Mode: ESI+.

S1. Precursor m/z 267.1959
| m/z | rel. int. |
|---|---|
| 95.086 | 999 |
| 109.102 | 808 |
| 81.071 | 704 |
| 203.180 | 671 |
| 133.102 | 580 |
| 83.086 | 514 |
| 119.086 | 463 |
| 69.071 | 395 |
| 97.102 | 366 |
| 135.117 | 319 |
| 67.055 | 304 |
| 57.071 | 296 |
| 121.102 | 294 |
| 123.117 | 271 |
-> Ion formula C16H27O3+; adduct and structure open. Confidence 0.99. Observed at 998 s.

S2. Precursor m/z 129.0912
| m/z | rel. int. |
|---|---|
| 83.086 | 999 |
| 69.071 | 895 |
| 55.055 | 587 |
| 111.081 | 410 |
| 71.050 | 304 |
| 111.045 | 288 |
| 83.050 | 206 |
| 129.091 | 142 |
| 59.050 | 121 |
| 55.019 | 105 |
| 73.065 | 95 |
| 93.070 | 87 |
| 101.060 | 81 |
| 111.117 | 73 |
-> Likely formula C7H12O2 ([M+H]+, ion C7H13O2+). Confidence 0.90. Observed at 1003 s.

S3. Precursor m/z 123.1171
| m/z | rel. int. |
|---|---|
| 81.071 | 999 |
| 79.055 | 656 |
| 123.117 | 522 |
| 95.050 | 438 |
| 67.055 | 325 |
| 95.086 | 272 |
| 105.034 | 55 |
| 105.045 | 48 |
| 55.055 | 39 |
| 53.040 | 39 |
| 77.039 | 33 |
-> Ion formula C9H15+; adduct and structure open. Confidence 1.00. Observed at 996 s.

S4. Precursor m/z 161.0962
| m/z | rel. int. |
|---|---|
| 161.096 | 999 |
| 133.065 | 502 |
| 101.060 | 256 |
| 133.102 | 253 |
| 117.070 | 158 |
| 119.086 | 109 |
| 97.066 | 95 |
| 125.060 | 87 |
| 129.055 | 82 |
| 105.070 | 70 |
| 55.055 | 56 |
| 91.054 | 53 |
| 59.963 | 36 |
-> Ion formula C11H13O+; adduct and structure open. Confidence 0.99. Observed at 1001 s.
Possible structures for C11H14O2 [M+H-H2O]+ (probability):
3-(4-ethylphenyl)propanoic Acid, CCc1ccc(CCC(=O)O)cc1: 11%
Ethyl 3-phenylpropionate, CCOC(=O)CCc1ccccc1: 4%
other: 85%

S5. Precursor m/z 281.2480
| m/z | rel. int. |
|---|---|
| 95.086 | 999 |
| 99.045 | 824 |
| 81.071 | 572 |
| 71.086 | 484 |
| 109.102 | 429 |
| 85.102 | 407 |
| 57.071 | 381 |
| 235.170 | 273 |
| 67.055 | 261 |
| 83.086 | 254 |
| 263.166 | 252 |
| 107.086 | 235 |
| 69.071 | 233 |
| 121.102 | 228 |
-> Ion formula C18H33O2+; adduct and structure open. Confidence 1.00. Observed at 1000 s.
Possible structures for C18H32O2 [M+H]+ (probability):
octadec-9-ene-2,5-dione, CCCCCCCCC=CCCCC(=O)CCC(C)=O: 6%
other: 94%

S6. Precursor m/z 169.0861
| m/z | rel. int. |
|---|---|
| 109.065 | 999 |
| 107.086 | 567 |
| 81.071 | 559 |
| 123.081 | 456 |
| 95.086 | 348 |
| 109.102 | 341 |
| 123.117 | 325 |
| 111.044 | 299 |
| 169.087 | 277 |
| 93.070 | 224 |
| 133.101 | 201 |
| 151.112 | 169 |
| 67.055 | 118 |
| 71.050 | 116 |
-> Ion formula C9H13O3+; adduct and structure open. Confidence 0.99. Observed at 999 s.

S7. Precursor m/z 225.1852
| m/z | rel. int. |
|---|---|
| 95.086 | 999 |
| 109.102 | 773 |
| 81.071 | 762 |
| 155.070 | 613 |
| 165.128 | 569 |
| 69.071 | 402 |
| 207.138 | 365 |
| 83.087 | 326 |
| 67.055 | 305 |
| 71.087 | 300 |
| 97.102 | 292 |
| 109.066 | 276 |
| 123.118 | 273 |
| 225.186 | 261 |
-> Ion formula C14H25O2+; adduct and structure open. Confidence 1.00. Observed at 1002 s.

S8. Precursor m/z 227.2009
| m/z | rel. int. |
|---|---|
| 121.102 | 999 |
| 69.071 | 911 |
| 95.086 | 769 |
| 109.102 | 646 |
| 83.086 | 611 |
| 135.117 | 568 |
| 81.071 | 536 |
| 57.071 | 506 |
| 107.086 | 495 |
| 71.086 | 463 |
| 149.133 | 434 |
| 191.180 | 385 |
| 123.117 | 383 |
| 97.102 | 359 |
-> Likely formula C14H26O2 ([M+H]+, ion C14H27O2+). Class: Fatty Acyls. Confidence 0.96. Observed at 998 s.

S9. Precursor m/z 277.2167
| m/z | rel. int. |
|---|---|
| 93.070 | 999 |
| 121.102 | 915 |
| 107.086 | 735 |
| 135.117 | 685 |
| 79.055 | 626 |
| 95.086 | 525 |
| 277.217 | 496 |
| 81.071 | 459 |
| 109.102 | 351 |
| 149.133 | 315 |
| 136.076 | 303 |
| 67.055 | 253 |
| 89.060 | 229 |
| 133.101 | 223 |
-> Formula only (level 4): ion C18H29O2+; adduct uncertain. Observed at 1001 s.

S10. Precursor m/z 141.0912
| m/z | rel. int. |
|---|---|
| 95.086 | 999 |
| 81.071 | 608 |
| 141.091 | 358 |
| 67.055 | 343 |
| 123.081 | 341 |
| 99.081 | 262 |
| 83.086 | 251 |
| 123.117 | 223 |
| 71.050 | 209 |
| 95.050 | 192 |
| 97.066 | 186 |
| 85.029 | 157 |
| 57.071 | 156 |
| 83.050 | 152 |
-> Likely formula C8H12O2 ([M+H]+, ion C8H13O2+). Confidence 0.81. Observed at 996 s.

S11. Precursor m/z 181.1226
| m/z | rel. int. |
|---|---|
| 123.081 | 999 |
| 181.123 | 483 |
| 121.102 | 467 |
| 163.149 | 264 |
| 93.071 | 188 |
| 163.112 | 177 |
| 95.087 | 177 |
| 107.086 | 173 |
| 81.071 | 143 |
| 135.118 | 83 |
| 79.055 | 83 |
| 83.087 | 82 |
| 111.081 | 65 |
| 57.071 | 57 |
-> Ion formula C11H17O2+; adduct and structure open. Confidence 1.00. Observed at 998 s.

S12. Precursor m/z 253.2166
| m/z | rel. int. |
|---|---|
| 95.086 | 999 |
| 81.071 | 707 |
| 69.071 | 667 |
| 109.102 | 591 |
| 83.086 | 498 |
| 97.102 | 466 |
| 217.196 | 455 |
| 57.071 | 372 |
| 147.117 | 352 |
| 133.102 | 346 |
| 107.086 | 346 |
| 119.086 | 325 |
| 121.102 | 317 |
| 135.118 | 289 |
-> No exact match. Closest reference: FA 18:1 ([M+H]+ 283.2632), shifted by -30.0470 (-C2H6). Ion C16H29O2+, neutral C16H28O2. The formula is firmer than the structure. Observed at 999 s.

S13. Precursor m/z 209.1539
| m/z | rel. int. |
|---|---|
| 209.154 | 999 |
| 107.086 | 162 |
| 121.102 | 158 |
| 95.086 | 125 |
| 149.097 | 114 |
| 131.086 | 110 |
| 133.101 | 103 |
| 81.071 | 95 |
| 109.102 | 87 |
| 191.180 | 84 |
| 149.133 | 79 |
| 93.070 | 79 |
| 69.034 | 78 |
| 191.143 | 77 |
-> Ion formula C13H21O2+; adduct and structure open. Confidence 1.00. Observed at 996 s.

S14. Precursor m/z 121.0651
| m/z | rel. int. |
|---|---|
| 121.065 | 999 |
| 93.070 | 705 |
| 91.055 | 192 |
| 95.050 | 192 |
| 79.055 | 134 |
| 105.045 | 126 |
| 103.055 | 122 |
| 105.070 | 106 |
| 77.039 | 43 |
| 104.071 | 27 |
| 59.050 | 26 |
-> Ion formula C8H9O+; adduct and structure open. Class: Benzene and substituted derivatives. Confidence 1.00. Observed at 998 s.

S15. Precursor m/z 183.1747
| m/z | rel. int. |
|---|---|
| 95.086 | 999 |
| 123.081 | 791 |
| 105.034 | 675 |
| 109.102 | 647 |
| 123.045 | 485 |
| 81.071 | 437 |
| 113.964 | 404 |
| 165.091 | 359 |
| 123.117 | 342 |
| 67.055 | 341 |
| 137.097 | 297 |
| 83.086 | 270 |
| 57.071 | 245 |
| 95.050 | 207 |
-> Likely formula C12H22O ([M+H]+, ion C12H23O+). Confidence 0.98. Observed at 995 s.

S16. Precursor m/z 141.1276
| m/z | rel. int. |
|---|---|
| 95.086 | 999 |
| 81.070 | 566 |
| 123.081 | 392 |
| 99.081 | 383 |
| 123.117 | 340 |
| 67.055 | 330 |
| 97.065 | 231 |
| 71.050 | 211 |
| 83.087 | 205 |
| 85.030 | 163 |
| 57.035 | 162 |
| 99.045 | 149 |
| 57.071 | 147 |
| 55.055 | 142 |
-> Ion formula C9H17O+; adduct and structure open. Confidence 1.00. Observed at 996 s.

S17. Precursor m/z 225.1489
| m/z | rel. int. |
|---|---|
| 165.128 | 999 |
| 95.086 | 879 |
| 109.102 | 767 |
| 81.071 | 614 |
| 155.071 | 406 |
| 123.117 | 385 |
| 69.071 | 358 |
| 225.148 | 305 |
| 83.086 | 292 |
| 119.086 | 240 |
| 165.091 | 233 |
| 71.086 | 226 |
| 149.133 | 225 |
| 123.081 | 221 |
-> Likely formula C13H20O3 ([M+H]+, ion C13H21O3+). Confidence 0.77. Observed at 1004 s.

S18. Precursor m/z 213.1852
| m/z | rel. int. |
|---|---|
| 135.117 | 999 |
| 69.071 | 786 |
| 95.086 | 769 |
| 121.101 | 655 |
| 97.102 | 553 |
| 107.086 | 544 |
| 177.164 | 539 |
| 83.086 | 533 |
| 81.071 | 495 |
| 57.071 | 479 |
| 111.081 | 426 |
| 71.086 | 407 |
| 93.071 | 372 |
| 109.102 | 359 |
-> Level 3: related to FA 14:1, with -CH2 (-14.0157 Da). So [M+H]+ of C13H24O2. Most simply one CH2 fewer (demethylated form or lower homolog), position undetermined. The link is tentative. Observed at 1001 s.

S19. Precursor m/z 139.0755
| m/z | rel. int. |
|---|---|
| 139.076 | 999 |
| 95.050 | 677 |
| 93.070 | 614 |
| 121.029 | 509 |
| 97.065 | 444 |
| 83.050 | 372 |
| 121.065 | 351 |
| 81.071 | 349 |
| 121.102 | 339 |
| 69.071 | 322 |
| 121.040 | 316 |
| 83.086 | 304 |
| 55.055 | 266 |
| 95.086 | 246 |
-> Likely formula C8H10O2 ([M+H]+, ion C8H11O2+). Confidence 0.96. Observed at 998 s.

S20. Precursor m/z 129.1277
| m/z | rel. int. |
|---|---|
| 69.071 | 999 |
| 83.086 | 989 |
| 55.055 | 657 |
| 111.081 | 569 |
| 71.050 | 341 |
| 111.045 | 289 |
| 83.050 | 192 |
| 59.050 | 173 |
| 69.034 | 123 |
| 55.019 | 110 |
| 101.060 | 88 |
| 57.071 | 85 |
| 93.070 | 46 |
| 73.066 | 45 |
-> Likely formula C8H16O ([M+H]+, ion C8H17O+). Confidence 0.96. Observed at 1002 s.
Possible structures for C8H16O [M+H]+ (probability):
1-Octen-3-ol, C=CC(O)CCCCC: 11%
3,4-dimethylhexanal, CCC(C)C(C)CC=O: 3%
other: 86%

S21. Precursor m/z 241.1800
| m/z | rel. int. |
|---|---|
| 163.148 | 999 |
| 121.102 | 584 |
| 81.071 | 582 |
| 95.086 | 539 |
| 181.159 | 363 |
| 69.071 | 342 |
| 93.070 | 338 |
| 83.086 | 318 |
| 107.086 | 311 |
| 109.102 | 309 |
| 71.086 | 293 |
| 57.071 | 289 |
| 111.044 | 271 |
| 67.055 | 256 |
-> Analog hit: 12-Hydroxy lauric acid | O=C(O)CCCCCCCCCCCO | [M+H-H2O]+ | delta +42.0106 | +C2H2O. That gives C14H25O3+. Suggests an acetyl group added. The link is tentative. Observed at 997 s.

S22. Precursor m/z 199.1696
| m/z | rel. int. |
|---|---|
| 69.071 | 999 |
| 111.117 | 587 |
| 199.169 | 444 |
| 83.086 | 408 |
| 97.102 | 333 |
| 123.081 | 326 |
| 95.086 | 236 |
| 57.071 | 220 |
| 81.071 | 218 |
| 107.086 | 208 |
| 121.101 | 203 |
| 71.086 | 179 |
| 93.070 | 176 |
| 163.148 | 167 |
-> Ion formula C12H23O2+; adduct and structure open. Confidence 1.00. Observed at 1004 s.

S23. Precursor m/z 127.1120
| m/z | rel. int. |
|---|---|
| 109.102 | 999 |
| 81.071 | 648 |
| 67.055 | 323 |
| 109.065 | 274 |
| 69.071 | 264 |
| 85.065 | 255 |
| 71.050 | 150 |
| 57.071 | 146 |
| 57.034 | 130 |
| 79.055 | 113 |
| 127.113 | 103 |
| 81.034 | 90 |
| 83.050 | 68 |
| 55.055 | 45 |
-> Ion formula C8H15O+; adduct and structure open. Confidence 1.00. Observed at 1004 s.

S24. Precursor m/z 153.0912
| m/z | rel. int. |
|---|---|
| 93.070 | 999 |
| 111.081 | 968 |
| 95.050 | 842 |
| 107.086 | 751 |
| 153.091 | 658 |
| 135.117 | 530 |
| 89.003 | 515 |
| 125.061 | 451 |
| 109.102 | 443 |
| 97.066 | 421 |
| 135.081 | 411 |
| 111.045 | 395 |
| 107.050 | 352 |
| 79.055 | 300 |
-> Ion formula C9H13O2+; adduct and structure open. Confidence 1.00. Observed at 1005 s.

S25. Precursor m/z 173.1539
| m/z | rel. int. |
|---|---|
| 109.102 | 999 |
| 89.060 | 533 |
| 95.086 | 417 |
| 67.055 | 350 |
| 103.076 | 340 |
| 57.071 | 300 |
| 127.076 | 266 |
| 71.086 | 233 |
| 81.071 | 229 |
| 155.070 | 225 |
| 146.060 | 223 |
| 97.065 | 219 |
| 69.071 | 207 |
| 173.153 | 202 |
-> Likely formula C10H20O2 ([M+H]+, ion C10H21O2+). Confidence 0.98. Observed at 999 s.

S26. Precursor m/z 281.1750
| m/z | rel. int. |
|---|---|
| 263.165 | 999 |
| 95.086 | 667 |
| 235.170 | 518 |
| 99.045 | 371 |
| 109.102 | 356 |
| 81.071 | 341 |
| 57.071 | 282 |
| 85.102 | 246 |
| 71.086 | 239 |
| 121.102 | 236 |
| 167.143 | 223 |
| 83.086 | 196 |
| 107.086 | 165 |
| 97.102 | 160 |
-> Ion formula C16H25O4+; adduct and structure open. Confidence 0.99. Observed at 997 s.

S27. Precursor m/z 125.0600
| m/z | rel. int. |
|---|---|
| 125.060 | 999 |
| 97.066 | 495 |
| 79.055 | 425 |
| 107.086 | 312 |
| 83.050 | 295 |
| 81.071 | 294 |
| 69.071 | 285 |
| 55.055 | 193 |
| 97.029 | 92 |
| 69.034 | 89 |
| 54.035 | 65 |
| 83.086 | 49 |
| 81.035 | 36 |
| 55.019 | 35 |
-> Ion formula C7H9O2+; adduct and structure open. Confidence 1.00. Observed at 1004 s.

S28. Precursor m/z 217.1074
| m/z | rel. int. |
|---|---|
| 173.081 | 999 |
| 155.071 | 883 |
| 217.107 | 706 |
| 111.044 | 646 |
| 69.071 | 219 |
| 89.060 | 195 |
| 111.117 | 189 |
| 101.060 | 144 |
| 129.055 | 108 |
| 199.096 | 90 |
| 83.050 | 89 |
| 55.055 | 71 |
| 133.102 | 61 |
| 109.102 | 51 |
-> Ion formula C10H17O5+; adduct and structure open. Confidence 0.93. Observed at 1002 s.

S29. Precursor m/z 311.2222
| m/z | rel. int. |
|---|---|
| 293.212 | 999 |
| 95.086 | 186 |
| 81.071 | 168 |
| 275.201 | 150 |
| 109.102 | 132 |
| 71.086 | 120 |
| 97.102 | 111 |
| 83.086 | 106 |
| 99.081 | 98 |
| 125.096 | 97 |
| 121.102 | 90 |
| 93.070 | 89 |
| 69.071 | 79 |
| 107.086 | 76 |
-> Ion formula C18H31O4+; adduct and structure open. Confidence 1.00. Observed at 996 s.

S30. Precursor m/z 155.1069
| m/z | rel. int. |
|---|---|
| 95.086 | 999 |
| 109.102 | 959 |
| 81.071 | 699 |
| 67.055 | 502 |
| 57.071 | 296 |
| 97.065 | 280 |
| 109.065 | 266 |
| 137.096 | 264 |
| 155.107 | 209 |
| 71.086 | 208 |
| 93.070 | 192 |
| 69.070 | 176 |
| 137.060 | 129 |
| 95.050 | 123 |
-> Ion formula C9H15O2+; adduct and structure open. Confidence 1.00. Observed at 1000 s.

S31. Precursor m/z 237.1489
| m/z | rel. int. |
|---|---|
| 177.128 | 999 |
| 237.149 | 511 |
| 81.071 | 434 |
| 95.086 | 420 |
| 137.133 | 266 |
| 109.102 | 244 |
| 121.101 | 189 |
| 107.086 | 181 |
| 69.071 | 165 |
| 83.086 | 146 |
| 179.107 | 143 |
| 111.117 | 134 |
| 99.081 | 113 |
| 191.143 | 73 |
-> Ion formula C14H21O3+; adduct and structure open. Confidence 1.00. Observed at 998 s.

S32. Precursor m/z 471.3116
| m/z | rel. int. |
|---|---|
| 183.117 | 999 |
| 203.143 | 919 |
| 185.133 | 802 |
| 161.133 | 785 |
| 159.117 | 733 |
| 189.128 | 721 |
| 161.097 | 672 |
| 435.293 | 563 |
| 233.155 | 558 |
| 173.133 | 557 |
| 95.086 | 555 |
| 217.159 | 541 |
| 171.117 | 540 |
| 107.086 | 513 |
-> Level 4: C29H43O5+. Observed at 1004 s.

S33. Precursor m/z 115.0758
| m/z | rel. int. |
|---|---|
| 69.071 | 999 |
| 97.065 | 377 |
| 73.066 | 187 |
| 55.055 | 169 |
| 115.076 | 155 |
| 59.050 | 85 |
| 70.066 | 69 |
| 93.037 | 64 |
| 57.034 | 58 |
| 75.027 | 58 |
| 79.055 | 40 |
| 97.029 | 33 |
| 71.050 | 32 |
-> Likely formula C6H10O2 ([M+H]+, ion C6H11O2+). Class: Lactones. Confidence 0.99. Observed at 1001 s.

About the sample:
Species: Mus musculus
MS platform: Q-Exactive
Study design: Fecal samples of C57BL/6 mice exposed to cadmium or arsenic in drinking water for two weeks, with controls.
Method: nanoLC Q-Exactive positive DDA
Strain: C57BL/6
Time: 2 weeks exposure
Material: feces
Medium: drinking water
Data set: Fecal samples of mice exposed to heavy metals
